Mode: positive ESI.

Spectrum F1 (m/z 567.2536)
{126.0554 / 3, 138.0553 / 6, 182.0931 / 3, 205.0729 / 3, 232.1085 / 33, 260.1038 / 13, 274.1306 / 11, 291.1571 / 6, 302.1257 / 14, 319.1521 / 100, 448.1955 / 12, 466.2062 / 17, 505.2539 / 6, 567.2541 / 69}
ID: Unknown. Observed at 8.5 min.

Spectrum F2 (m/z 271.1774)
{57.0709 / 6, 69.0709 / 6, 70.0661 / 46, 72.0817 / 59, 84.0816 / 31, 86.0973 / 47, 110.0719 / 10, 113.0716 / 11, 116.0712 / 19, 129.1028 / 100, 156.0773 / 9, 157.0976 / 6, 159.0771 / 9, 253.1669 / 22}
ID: C12H23N4O3+; most likely C12H22N4O3 as [M+H]+. No structure assigned. Class: Carboxylic acids and derivatives. Observed at 8.5 min.
Peak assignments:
  253.1669 = C12H21N4O2+ (loss of H2O)
  159.0771 = C6H11N2O3+ (loss of C6H12N2)
  157.0976 = C7H13N2O2+ (loss of C5H10N2O)
  156.0773 = C6H10N3O2+ (loss of C6H13NO)
  129.1028 = C6H13N2O+ (loss of C6H10N2O2)
  116.0712 = C5H10NO2+ (loss of C7H13N3O)
  113.0716 = C5H9N2O+ (loss of C7H14N2O2)
  110.0719 = C5H8N3+ (loss of C7H15NO3)
  86.0973 = C5H12N+ (loss of C7H11N3O3)
  84.0816 = C5H10N+ (loss of C7H13N3O3)
  72.0817 = C4H10N+ (loss of C8H13N3O3)
  70.0661 = C4H8N+
  69.0709 = C5H9+
  57.0709 = C4H9+

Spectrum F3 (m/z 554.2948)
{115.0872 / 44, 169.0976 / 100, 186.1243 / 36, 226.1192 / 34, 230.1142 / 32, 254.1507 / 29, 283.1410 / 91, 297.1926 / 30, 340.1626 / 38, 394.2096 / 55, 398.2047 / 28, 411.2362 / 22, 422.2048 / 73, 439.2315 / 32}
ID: C24H40N7O8+; most likely C24H39N7O8 as [M+H]+. No structure assigned. Observed at 8.6 min.
Peak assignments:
  439.2315 = C19H31N6O6+ (loss of C5H9NO2)
  422.2048 = C19H28N5O6+ (loss of C5H12N2O2)
  411.2362 = C18H31N6O5+ (loss of C6H9NO3)
  398.2047 = C17H28N5O6+ (loss of C7H12N2O2)
  394.2096 = C18H28N5O5+ (loss of C6H12N2O3)
  340.1626 = C14H22N5O5+
  254.1507 = C12H20N3O3+
  230.1142 = C9H16N3O4+
  226.1192 = C10H16N3O3+
  186.1243 = C8H16N3O2+
  169.0976 = C8H13N2O2+
  115.0872 = C5H11N2O+

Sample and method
Organism: Mus musculus
Mass spectrometer: Q-Exactive
Study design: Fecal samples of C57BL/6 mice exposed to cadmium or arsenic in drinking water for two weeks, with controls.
Medium: drinking water
Time: 2 weeks exposure
Method: nanoLC Q-Exactive positive DDA
Material: feces
Strain: C57BL/6
Title: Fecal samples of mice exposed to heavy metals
